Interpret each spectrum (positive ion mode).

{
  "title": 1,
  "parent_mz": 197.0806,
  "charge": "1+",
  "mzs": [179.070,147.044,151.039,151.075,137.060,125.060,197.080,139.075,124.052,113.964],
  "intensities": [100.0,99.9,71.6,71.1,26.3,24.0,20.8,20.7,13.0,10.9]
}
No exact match. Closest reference: Vanillylmandelic acid, COc1cc(C(O)C(=O)O)ccc1O ([M+H]+ 199.0601), shifted by -1.9793 (+CH2 -O). So [M+H]+ of C10H12O4. The formula is firmer than the structure. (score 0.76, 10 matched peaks). Retention 468 s.
Peak assignments: 125.060 = C7H9O2+ loss of C3H4O2; 137.060 = C8H9O2+ loss of C2H4O2; 147.044 = C9H7O2+ loss of CH6O2; 151.039 = C8H7O3+ loss of C2H6O; 151.075 = C9H11O2+ loss of CH2O2; 179.070 = C10H11O3+ loss of H2O; 197.080 = C10H13O4+ precursor

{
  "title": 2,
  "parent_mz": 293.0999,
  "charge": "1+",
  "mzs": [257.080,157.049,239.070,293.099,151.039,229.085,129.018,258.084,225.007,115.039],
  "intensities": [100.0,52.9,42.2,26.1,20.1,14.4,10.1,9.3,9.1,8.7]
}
Ion C15H17O6+, likely [M+H]+ of C15H16O6; structure open. Estimated probability 0.99. Retention 469 s.
Chance of each structure for C15H16O6 [M+H]+: Altenuene, COc1cc(O)c2c(c1)C1=CC(O)C(O)CC1(C)OC2=O, p=0.12; none of these, p=0.88
Peak assignments: 115.039 = C5H7O3+ loss of C10H10O3; 129.018 = C5H5O4+ loss of C10H12O2; 151.039 = C8H7O3+ loss of C7H10O3; 157.049 = C7H9O4+ loss of C8H8O2; 229.085 = C14H13O3+ loss of CH2O2 + H2O; 239.070 = C15H11O3+ loss of 3 H2O; 257.080 = C15H13O4+ loss of 2 H2O; 293.099 = C15H17O6+ precursor

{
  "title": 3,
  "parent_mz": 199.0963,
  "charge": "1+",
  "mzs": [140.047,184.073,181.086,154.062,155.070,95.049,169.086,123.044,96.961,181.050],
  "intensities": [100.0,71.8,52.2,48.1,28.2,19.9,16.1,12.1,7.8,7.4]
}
Formula only (level 4): C10H14O4, [M+H]+. Retention 479 s.
Peak assignments: 95.049 = C6H7O+ loss of C4H8O3; 123.044 = C7H7O2+ loss of C3H8O2; 140.047 = C7H8O3+•; 154.062 = C8H10O3+•; 155.070 = C8H11O3+ loss of C2H4O; 169.086 = C9H13O3+ loss of CH2O; 181.086 = C10H13O3+ loss of H2O; 184.073 = C9H12O4+•

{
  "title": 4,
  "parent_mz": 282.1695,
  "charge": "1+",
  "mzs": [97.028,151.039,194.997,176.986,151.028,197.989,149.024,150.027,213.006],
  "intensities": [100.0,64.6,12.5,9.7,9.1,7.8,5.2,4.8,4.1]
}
Ion formula C15H24NO4+; adduct and structure open. Estimated probability 0.93. Retention 450 s.
Peak assignments: 97.028 = C5H5O2+ loss of C10H19NO2; 149.024 = C8H5O3+ loss of C7H19NO; 151.039 = C8H7O3+ loss of C7H17NO

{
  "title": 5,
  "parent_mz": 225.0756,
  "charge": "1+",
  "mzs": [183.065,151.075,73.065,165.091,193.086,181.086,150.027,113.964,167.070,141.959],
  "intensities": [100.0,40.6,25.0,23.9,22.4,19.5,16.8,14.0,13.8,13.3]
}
Ion C11H13O5+, likely [M+H]+ of C11H12O5; structure open. Estimated probability 0.92. Retention 458 s.
Peak assignments: 73.065 = C4H9O+ loss of C7H4O4; 151.075 = C9H11O2+ loss of C2H2O3; 167.070 = C9H11O3+ loss of C2H2O2; 181.086 = C10H13O3+ loss of CO2; 183.065 = C9H11O4+ loss of C2H2O

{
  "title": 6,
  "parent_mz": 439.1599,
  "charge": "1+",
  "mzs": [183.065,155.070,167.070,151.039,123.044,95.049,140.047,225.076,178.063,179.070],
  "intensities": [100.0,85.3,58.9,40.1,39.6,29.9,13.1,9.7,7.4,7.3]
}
Ion C21H27O10+, likely [M+H]+ of C21H26O10; structure open. Estimated probability 0.97. Retention 472 s.
Chance of each structure for C21H26O10 [M+H]+: COc1cc(C(O)C(CO)Oc2c(OC)cc(C(=O)CO)cc2OC)cc(OC)c1O (in silico), p=0.19; none of these, p=0.81
Peak assignments: 95.049 = C6H7O+; 123.044 = C7H7O2+; 140.047 = C7H8O3+•; 151.039 = C8H7O3+; 155.070 = C8H11O3+; 167.070 = C9H11O3+; 179.070 = C10H11O3+; 183.065 = C9H11O4+; 225.076 = C11H13O5+

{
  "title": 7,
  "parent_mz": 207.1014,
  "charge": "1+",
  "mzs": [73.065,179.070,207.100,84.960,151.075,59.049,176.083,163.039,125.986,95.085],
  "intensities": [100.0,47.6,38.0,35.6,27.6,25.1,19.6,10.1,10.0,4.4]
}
Ion formula C12H15O3+; adduct and structure open. Estimated probability 0.92. Retention 464 s.
Peak assignments: 59.049 = C3H7O+ loss of C9H8O2; 73.065 = C4H9O+ loss of C8H6O2; 95.085 = C7H11+ loss of C5H4O3; 151.075 = C9H11O2+ loss of C3H4O; 163.039 = C9H7O3+ loss of C3H8; 176.083 = C11H12O2+•; 179.070 = C10H11O3+ loss of C2H4; 207.100 = C12H15O3+ precursor

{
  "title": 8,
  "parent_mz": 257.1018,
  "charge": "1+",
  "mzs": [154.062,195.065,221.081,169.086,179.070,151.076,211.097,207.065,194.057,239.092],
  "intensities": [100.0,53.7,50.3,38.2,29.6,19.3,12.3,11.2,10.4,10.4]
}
Ion C12H17O6+, likely [M+H]+ of C12H16O6; structure open. Class: Organooxygen compounds. Estimated probability 0.99. Retention 466 s.
Chance of each structure for C12H16O6 [M+H]+: COc1cc(C(=O)C(O)CO)cc(OC)c1OC (in silico), p=0.12; none of these, p=0.88
Peak assignments: 151.076 = C9H11O2+ loss of C3H6O4; 154.062 = C8H10O3+•; 169.086 = C9H13O3+ loss of C3H4O3; 179.070 = C10H11O3+ loss of C2H6O3; 194.057 = C10H10O4+•; 195.065 = C10H11O4+ loss of C2H6O2; 207.065 = C11H11O4+ loss of CH6O2; 211.097 = C11H15O4+ loss of CH2O2; 221.081 = C12H13O4+ loss of 2 H2O; 239.092 = C12H15O5+ loss of H2O

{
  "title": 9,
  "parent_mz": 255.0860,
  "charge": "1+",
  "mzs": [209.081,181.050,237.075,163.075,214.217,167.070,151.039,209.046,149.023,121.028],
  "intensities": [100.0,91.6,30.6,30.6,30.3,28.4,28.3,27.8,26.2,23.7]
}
Ion C12H15O6+, likely [M+H]+ of C12H14O6; structure open. Estimated probability 0.95. Retention 455 s.
Peak assignments: 121.028 = C7H5O2+ loss of C5H10O4; 149.023 = C8H5O3+ loss of C4H10O3; 151.039 = C8H7O3+ loss of C4H8O3; 163.075 = C10H11O2+ loss of C2H4O4; 167.070 = C9H11O3+ loss of C3H4O3; 181.050 = C9H9O4+ loss of C3H6O2; 209.081 = C11H13O4+ loss of CH2O2; 237.075 = C12H13O5+ loss of H2O

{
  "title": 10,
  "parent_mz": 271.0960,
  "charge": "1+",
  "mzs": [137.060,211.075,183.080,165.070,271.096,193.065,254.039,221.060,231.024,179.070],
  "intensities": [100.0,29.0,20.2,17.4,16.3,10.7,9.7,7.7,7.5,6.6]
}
Ion formula C16H15O4+; adduct and structure open. Possibly formed in the source. Estimated probability 1.00. Retention 472 s.
Peak assignments: 137.060 = C8H9O2+ loss of C8H6O2; 165.070 = C13H9+ loss of C3H6O4; 179.070 = C10H11O3+ loss of C6H4O; 183.080 = C13H11O+ loss of C3H4O3; 193.065 = C14H9O+ loss of C2H6O3; 211.075 = C14H11O2+ loss of C2H4O2; 221.060 = C15H9O2+ loss of CH6O2; 271.096 = C16H15O4+ precursor

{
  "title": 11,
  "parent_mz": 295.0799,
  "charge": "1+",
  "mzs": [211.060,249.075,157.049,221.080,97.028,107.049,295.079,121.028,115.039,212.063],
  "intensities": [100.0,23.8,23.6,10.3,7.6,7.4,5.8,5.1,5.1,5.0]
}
Ion C14H15O7+, likely [M+H]+ of C14H14O7; structure open. Estimated probability 0.95. Retention 455 s.
Chance of each structure for C14H14O7 [M+H]+: COCc1cc(=O)c(O)c(C(CC(=O)O)c2ccco2)o1 (in silico), p=0.09; Pestalotine A, O=C1CC2C=CC(OC3C=COC4OC(=O)CC34)OC2O1, p=0.05; Pestalotine B, O=C1CC2C(OC3C=COC4OC(=O)CC34)C=COC2O1, p=0.04; none of these, p=0.82
Peak assignments: 97.028 = C5H5O2+ loss of C9H10O5; 107.049 = C7H7O+ loss of C7H8O6; 115.039 = C5H7O3+ loss of C9H8O4; 121.028 = C7H5O2+ loss of C7H10O5; 157.049 = C7H9O4+ loss of C7H6O3; 211.060 = C10H11O5+ loss of C4H4O2; 221.080 = C12H13O4+ loss of C2H2O3; 249.075 = C13H13O5+ loss of CH2O2; 295.079 = C14H15O7+ precursor

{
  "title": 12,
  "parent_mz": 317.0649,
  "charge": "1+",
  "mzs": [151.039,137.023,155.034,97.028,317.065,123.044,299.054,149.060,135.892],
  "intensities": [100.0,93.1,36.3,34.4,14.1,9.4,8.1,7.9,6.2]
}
Ion formula C16H13O7+; adduct and structure open. Estimated probability 0.98. Retention 432 s.
Peak assignments: 97.028 = C5H5O2+; 123.044 = C7H7O2+ loss of C9H6O5; 137.023 = C7H5O3+ loss of C9H8O4; 149.060 = C9H9O2+ loss of C7H4O5; 151.039 = C8H7O3+ loss of C8H6O4; 155.034 = C7H7O4+ loss of C9H6O3; 299.054 = C16H11O6+ loss of H2O; 317.065 = C16H13O7+ precursor

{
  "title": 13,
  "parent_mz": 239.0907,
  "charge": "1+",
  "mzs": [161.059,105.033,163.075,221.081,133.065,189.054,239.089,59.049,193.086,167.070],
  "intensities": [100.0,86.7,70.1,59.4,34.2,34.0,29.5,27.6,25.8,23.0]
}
Ion C12H15O5+, likely [M+H]+ of C12H14O5; structure open. Estimated probability 0.92. Retention 450 s.
Peak assignments: 59.049 = C3H7O+ loss of C9H8O4; 105.033 = C7H5O+ loss of C5H10O4; 133.065 = C9H9O+ loss of C3H6O4; 161.059 = C10H9O2+ loss of C2H6O3; 163.075 = C10H11O2+ loss of C2H4O3; 167.070 = C9H11O3+ loss of C3H4O2; 189.054 = C11H9O3+ loss of CH6O2; 193.086 = C11H13O3+ loss of CH2O2; 221.081 = C12H13O4+ loss of H2O; 239.089 = C12H15O5+ precursor

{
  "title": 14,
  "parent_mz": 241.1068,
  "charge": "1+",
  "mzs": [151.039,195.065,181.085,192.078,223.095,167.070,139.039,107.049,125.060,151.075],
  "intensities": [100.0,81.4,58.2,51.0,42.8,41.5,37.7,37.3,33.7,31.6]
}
Ion C12H17O5+, likely [M+H]+ of C12H16O5; structure open. Estimated probability 0.91. Retention 432 s.
Peak assignments: 107.049 = C7H7O+ loss of C5H10O4; 125.060 = C7H9O2+ loss of C5H8O3; 139.039 = C7H7O3+ loss of C5H10O2; 151.039 = C8H7O3+ loss of C4H10O2; 151.075 = C9H11O2+ loss of C3H6O3; 167.070 = C9H11O3+ loss of C3H6O2; 181.085 = C10H13O3+ loss of C2H4O2; 192.078 = C11H12O3+•; 195.065 = C10H11O4+ loss of C2H6O; 223.095 = C12H15O4+ loss of H2O

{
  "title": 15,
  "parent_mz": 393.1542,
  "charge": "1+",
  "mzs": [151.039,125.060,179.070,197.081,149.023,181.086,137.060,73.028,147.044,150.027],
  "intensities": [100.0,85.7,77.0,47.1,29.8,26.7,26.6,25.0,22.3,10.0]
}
Ion formula C20H25O8+; adduct and structure open. Class: Organooxygen compounds. Estimated probability 1.00. Retention 475 s.
Peak assignments: 73.028 = C3H5O2+; 125.060 = C7H9O2+; 137.060 = C8H9O2+; 147.044 = C9H7O2+; 149.023 = C8H5O3+; 151.039 = C8H7O3+; 179.070 = C10H11O3+; 181.086 = C10H13O3+; 197.081 = C10H13O4+ loss of C10H12O4

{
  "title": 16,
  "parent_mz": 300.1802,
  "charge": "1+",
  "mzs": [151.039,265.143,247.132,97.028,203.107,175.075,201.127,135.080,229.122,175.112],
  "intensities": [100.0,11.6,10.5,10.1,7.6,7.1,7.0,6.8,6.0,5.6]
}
Ion C15H26NO5+, likely [M+NH4]+ of C15H22O5; structure open. Estimated probability 0.96. Retention 448 s.
Peak assignments: 97.028 = C5H5O2+; 135.080 = C9H11O+ loss of C6H15NO4; 151.039 = C8H7O3+ loss of C7H19NO2; 175.112 = C12H15O+ loss of C3H11NO4; 201.127 = C14H17O+ loss of CH9NO4; 203.107 = C13H15O2+ loss of C2H11NO3; 229.122 = C15H17O2+ loss of H9NO3; 247.132 = C15H19O3+ loss of 2 H2O + NH3; 265.143 = C15H21O4+ loss of H2O + NH3

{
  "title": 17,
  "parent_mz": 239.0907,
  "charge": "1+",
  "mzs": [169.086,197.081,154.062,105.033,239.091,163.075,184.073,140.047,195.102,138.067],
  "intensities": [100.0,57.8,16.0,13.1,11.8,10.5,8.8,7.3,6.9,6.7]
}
Ion formula C12H15O5+; adduct and structure open. Estimated probability 0.99. Retention 472 s.
Peak assignments: 105.033 = C7H5O+ loss of C5H10O4; 154.062 = C8H10O3+•; 163.075 = C10H11O2+ loss of C2H4O3; 169.086 = C9H13O3+ loss of C3H2O2; 195.102 = C11H15O3+ loss of CO2; 197.081 = C10H13O4+ loss of C2H2O; 239.091 = C12H15O5+ precursor

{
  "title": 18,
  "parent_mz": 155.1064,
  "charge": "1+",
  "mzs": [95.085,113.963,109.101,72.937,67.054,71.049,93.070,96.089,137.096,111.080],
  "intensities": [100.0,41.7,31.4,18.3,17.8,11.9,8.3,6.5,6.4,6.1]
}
Ion formula C9H15O2+; adduct and structure open. Estimated probability 1.00. Retention 418 s.
Peak assignments: 67.054 = C5H7+ loss of C4H8O2; 71.049 = C4H7O+ loss of C5H8O; 93.070 = C7H9+ loss of C2H6O2; 95.085 = C7H11+ loss of C2H4O2; 109.101 = C8H13+ loss of CH2O2; 111.080 = C7H11O+ loss of C2H4O; 137.096 = C9H13O+ loss of H2O

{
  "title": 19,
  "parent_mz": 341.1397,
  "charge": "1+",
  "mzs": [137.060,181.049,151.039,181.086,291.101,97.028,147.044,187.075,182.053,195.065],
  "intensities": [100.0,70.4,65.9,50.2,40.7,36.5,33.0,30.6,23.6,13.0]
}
Ion formula C20H21O5+; adduct and structure open. Estimated probability 0.98. Retention 481 s.
Peak assignments: 97.028 = C5H5O2+; 137.060 = C8H9O2+; 147.044 = C9H7O2+ loss of C11H14O3; 151.039 = C8H7O3+ loss of C12H14O2; 181.049 = C9H9O4+ loss of C11H12O; 181.086 = C10H13O3+ loss of C10H8O2; 187.075 = C12H11O2+ loss of C8H10O3; 195.065 = C10H11O4+ loss of C10H10O; 291.101 = C19H15O3+ loss of CH6O2

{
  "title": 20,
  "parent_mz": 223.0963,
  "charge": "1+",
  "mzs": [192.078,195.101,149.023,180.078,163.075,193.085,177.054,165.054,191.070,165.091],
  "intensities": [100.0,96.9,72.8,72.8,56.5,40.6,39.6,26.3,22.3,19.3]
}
Ion formula C12H15O4+; adduct and structure open. Estimated probability 1.00. Retention 484 s.
Peak assignments: 149.023 = C8H5O3+ loss of C4H10O; 163.075 = C10H11O2+ loss of C2H4O2; 165.054 = C9H9O3+ loss of C3H6O; 165.091 = C10H13O2+ loss of C2H2O2; 177.054 = C10H9O3+ loss of C2H6O; 180.078 = C10H12O3+•; 191.070 = C11H11O3+ loss of CH4O; 192.078 = C11H12O3+•; 193.085 = C11H13O3+ loss of CH2O; 195.101 = C11H15O3+ loss of CO

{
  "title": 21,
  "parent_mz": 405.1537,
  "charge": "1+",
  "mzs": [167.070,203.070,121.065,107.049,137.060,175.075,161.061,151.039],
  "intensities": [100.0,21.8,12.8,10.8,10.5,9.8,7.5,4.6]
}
Ion formula C21H25O8+; adduct and structure open. Estimated probability 1.00. Retention 470 s.
Peak assignments: 107.049 = C7H7O+; 121.065 = C8H9O+; 137.060 = C8H9O2+; 151.039 = C8H7O3+; 167.070 = C9H11O3+; 175.075 = C11H11O2+; 203.070 = C12H11O3+

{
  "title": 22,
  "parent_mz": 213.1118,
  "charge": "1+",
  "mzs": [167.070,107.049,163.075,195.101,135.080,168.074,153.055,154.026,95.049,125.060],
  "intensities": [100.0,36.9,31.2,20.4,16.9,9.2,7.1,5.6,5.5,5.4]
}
Ion formula C11H17O4+; adduct and structure open. Estimated probability 1.00. Retention 473 s.
Peak assignments: 95.049 = C6H7O+ loss of C5H10O3; 107.049 = C7H7O+ loss of C4H10O3; 125.060 = C7H9O2+ loss of C4H8O2; 135.080 = C9H11O+ loss of C2H6O3; 153.055 = C8H9O3+ loss of C3H8O; 163.075 = C10H11O2+ loss of CH6O2; 167.070 = C9H11O3+ loss of C2H6O; 195.101 = C11H15O3+ loss of H2O

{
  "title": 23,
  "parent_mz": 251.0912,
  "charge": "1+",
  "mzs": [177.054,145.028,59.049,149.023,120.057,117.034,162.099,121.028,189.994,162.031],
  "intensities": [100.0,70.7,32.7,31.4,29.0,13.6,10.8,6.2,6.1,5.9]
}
Ion C13H15O5+, likely [M+H]+ of C13H14O5; structure open. Estimated probability 0.96. Retention 462 s.
Peak assignments: 59.049 = C3H7O+ loss of C10H8O4; 117.034 = C8H5O+ loss of C5H10O4; 120.057 = C8H8O+•; 121.028 = C7H5O2+ loss of C6H10O3; 145.028 = C9H5O2+ loss of C4H10O3; 149.023 = C8H5O3+ loss of C5H10O2; 177.054 = C10H9O3+ loss of C3H6O2

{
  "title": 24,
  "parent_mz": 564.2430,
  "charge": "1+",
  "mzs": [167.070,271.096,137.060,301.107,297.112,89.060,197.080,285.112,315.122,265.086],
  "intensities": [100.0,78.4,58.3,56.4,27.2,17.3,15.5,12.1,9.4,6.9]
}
Ion C28H38NO11+, likely [M+NH4]+ of C28H34O11; structure open. Estimated probability 0.98. Retention 474 s.
Peak assignments: 89.060 = C4H9O2+; 137.060 = C8H9O2+; 167.070 = C9H11O3+; 197.080 = C10H13O4+; 265.086 = C17H13O3+; 271.096 = C16H15O4+; 285.112 = C17H17O4+; 297.112 = C18H17O4+; 301.107 = C17H17O5+; 315.122 = C18H19O5+

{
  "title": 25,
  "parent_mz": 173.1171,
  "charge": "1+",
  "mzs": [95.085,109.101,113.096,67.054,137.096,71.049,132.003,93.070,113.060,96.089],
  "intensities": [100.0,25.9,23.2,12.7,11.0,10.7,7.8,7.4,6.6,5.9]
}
Ion C9H17O3+, likely [M+H]+ of C9H16O3; structure open. Estimated probability 0.96. Retention 428 s.
Peak assignments: 67.054 = C5H7+ loss of C4H10O3; 71.049 = C4H7O+ loss of C5H10O2; 93.070 = C7H9+ loss of C2H8O3; 95.085 = C7H11+ loss of C2H6O3; 109.101 = C8H13+ loss of CH2O2 + H2O; 113.060 = C6H9O2+ loss of C3H8O; 113.096 = C7H13O+ loss of C2H4O2; 137.096 = C9H13O+ loss of 2 H2O

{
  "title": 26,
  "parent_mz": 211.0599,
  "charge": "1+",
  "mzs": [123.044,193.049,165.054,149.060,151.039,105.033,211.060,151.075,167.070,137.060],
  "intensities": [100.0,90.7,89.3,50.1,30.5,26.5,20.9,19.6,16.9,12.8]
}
Ion formula C10H11O5+; adduct and structure open. Estimated probability 1.00. Retention 436 s.
Peak assignments: 105.033 = C7H5O+ loss of C3H6O4; 123.044 = C7H7O2+ loss of C3H4O3; 137.060 = C8H9O2+ loss of C2H2O3; 149.060 = C9H9O2+ loss of CH2O3; 151.039 = C8H7O3+ loss of C2H4O2; 165.054 = C9H9O3+ loss of CH2O2; 167.070 = C9H11O3+ loss of CO2; 193.049 = C10H9O4+ loss of H2O; 211.060 = C10H11O5+ precursor

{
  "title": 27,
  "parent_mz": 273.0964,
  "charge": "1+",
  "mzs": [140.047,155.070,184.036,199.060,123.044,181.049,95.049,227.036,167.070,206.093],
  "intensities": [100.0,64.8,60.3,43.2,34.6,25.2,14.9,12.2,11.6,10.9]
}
Ion C12H17O7+, likely [M+H]+ of C12H16O7; structure open. Class: Benzene and substituted derivatives. Estimated probability 0.97. Retention 448 s.
Chance of each structure for C12H16O7 [M+H]+: COc1cc(C(=O)O)cc(OC)c1OCC(O)CO (in silico), p=0.13; 2,3-dihydroxypropyl 4-hydroxy-3,5-dimethoxybenzoate, COc1cc(C(=O)OCC(O)CO)cc(OC)c1O, p=0.10; COc1cc(C(=O)OC(CO)CO)cc(OC)c1O, p=0.10; COc1cc(C(=O)O)cc(OC)c1OC(CO)CO (in silico), p=0.03; none of these, p=0.64
Peak assignments: 95.049 = C6H7O+ loss of C6H10O6; 123.044 = C7H7O2+ loss of C5H10O5; 140.047 = C7H8O3+•; 155.070 = C8H11O3+ loss of C4H6O4; 167.070 = C9H11O3+ loss of C3H6O4; 181.049 = C9H9O4+ loss of C3H8O3; 184.036 = C8H8O5+•; 199.060 = C9H11O5+ loss of C3H6O2

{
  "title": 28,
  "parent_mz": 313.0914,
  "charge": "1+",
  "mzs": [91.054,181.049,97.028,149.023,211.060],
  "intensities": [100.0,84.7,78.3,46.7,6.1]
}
Tentative composition C14H17O8+. Estimated probability 0.61. Retention 441 s.
Peak assignments: 91.054 = C7H7+; 97.028 = C5H5O2+; 149.023 = C8H5O3+ loss of C6H12O5; 181.049 = C9H9O4+ loss of C5H8O4; 211.060 = C10H11O5+ loss of C4H6O3

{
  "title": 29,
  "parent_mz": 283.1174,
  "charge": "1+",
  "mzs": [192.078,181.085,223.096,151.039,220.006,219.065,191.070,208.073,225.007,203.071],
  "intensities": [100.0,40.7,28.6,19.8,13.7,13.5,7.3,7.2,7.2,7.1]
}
Ion C14H19O6+, likely [M+H]+ of C14H18O6; structure open. Estimated probability 0.98. Retention 470 s.
Chance of each structure for C14H18O6 [M+H]+: [2-oxo-1-(3,4,5-trimethoxyphenyl)propyl] acetate, COc1cc(C(OC(C)=O)C(C)=O)cc(OC)c1OC, p=0.11; COc1cc(C2OC2COC(C)=O)cc(OC)c1OC (in silico), p=0.05; none of these, p=0.84
Peak assignments: 151.039 = C8H7O3+ loss of C6H12O3; 181.085 = C10H13O3+ loss of C4H6O3; 191.070 = C11H11O3+ loss of C3H8O3; 192.078 = C11H12O3+•; 203.071 = C12H11O3+ loss of C2H8O3; 219.065 = C12H11O4+ loss of C2H8O2; 223.096 = C12H15O4+ loss of C2H4O2

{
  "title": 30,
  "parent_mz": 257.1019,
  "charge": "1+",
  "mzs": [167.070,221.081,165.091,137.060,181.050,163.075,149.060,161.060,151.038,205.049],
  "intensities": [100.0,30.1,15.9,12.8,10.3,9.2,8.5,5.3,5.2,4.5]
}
Ion C12H17O6+, likely [M+H]+ of C12H16O6; structure open. Estimated probability 0.92. Retention 445 s.
Peak assignments: 137.060 = C8H9O2+ loss of C4H8O4; 149.060 = C9H9O2+ loss of C3H8O4; 151.038 = C8H7O3+ loss of C4H10O3; 161.060 = C10H9O2+ loss of C2H8O4; 163.075 = C10H11O2+ loss of C2H6O4; 165.091 = C10H13O2+ loss of C2H4O4; 167.070 = C9H11O3+ loss of C3H6O3; 181.050 = C9H9O4+ loss of C3H8O2; 205.049 = C11H9O4+ loss of CH8O2; 221.081 = C12H13O4+ loss of 2 H2O

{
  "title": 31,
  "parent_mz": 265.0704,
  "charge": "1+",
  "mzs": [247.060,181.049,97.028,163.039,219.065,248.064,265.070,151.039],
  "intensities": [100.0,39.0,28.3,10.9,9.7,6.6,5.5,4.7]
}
Ion formula C13H13O6+; adduct and structure open. Estimated probability 0.99. Retention 426 s.
Peak assignments: 97.028 = C5H5O2+ loss of C8H8O4; 151.039 = C8H7O3+ loss of C5H6O3; 163.039 = C9H7O3+ loss of C4H6O3; 181.049 = C9H9O4+ loss of C4H4O2; 219.065 = C12H11O4+ loss of CH2O2; 247.060 = C13H11O5+ loss of H2O; 265.070 = C13H13O6+ precursor

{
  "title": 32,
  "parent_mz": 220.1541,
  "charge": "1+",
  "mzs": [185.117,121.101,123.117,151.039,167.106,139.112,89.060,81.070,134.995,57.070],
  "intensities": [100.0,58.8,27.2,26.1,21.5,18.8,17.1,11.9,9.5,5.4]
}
Ion C10H22NO4+, likely [M+NH4]+ of C10H18O4; structure open. Estimated probability 0.95. Retention 430 s.
Peak assignments: 57.070 = C4H9+ loss of C6H13NO4; 81.070 = C6H9+ loss of C4H13NO4; 89.060 = C4H9O2+ loss of C6H13NO2; 121.101 = C9H13+ loss of CH9NO4; 123.117 = C9H15+ loss of CH7NO4; 139.112 = C9H15O+ loss of CH7NO3; 167.106 = C10H15O2+ loss of 2 H2O + NH3; 185.117 = C10H17O3+ loss of H2O + NH3

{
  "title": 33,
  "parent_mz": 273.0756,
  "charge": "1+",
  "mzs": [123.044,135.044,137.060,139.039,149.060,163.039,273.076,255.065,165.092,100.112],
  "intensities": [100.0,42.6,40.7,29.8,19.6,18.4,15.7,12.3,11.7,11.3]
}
Ion C15H13O5+, likely [M+H]+ of C15H12O5; structure open. Estimated probability 0.83. Retention 434 s.
Peak assignments: 123.044 = C7H7O2+ loss of C8H6O3; 135.044 = C8H7O2+ loss of C7H6O3; 137.060 = C8H9O2+ loss of C7H4O3; 139.039 = C7H7O3+ loss of C8H6O2; 149.060 = C9H9O2+ loss of C6H4O3; 163.039 = C9H7O3+ loss of C6H6O2; 255.065 = C15H11O4+ loss of H2O; 273.076 = C15H13O5+ precursor

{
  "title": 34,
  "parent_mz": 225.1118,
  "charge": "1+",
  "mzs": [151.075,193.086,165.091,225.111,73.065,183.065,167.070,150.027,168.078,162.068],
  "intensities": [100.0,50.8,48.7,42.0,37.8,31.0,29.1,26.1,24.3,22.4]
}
Ion formula C12H17O4+; adduct and structure open. Estimated probability 0.99. Retention 453 s.
Peak assignments: 73.065 = C4H9O+ loss of C8H8O3; 151.075 = C9H11O2+ loss of C3H6O2; 162.068 = C10H10O2+•; 165.091 = C10H13O2+ loss of C2H4O2; 167.070 = C9H11O3+ loss of C3H6O; 168.078 = C9H12O3+•; 183.065 = C9H11O4+ loss of C3H6; 193.086 = C11H13O3+ loss of CH4O; 225.111 = C12H17O4+ precursor

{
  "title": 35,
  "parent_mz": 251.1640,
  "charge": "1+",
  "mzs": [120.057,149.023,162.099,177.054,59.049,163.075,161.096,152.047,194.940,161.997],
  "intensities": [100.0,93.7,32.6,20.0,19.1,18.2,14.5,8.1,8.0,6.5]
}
Ion C15H23O3+, likely [M+H]+ of C15H22O3; structure open. Class: Benzene and substituted derivatives. Estimated probability 0.90. Retention 429 s.
Peak assignments: 59.049 = C3H7O+ loss of C12H16O2; 120.057 = C8H8O+•; 161.096 = C11H13O+ loss of C4H10O2; 163.075 = C10H11O2+ loss of C5H12O

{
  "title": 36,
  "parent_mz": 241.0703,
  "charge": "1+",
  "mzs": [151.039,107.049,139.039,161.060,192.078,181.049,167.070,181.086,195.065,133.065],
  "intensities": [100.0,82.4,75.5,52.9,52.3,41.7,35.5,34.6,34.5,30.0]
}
Ion C11H13O6+, likely [M+H]+ of C11H12O6; structure open. Estimated probability 0.95. Retention 424 s.
Peak assignments: 107.049 = C7H7O+ loss of C4H6O5; 133.065 = C9H9O+ loss of C2H4O5; 139.039 = C7H7O3+ loss of C4H6O3; 151.039 = C8H7O3+ loss of C3H6O3; 161.060 = C10H9O2+ loss of CH4O4; 167.070 = C9H11O3+ loss of C2H2O3; 181.049 = C9H9O4+ loss of C2H4O2; 195.065 = C10H11O4+ loss of CH2O2

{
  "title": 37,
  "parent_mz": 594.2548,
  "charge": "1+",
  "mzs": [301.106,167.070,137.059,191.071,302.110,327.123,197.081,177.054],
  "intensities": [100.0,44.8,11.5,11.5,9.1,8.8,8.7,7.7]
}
Ion C29H40NO12+, likely [M+NH4]+ of C29H36O12; structure open. Estimated probability 0.99. Retention 466 s.
Peak assignments: 137.059 = C8H9O2+; 167.070 = C9H11O3+; 177.054 = C10H9O3+; 191.071 = C11H11O3+; 197.081 = C10H13O4+; 301.106 = C17H17O5+; 327.123 = C19H19O5+

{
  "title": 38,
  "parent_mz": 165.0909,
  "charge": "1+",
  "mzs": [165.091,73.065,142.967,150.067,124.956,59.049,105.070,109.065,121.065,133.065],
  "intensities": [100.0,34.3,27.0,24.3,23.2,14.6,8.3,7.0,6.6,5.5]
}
Ion formula C10H13O2+; adduct and structure open. Estimated probability 1.00. Retention 446 s.
Peak assignments: 59.049 = C3H7O+ loss of C7H6O; 73.065 = C4H9O+ loss of C6H4O; 105.070 = C8H9+ loss of C2H4O2; 109.065 = C7H9O+ loss of C3H4O; 121.065 = C8H9O+ loss of C2H4O; 133.065 = C9H9O+ loss of CH4O; 150.067 = C9H10O2+•; 165.091 = C10H13O2+ precursor

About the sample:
Listed for the study as a whole: Aspergillaceae sp., Meruliaceae sp.
MS platform: Q Exactive Plus
Extract: 50/50 methanol/water
Material: unwetted wood shavings
Data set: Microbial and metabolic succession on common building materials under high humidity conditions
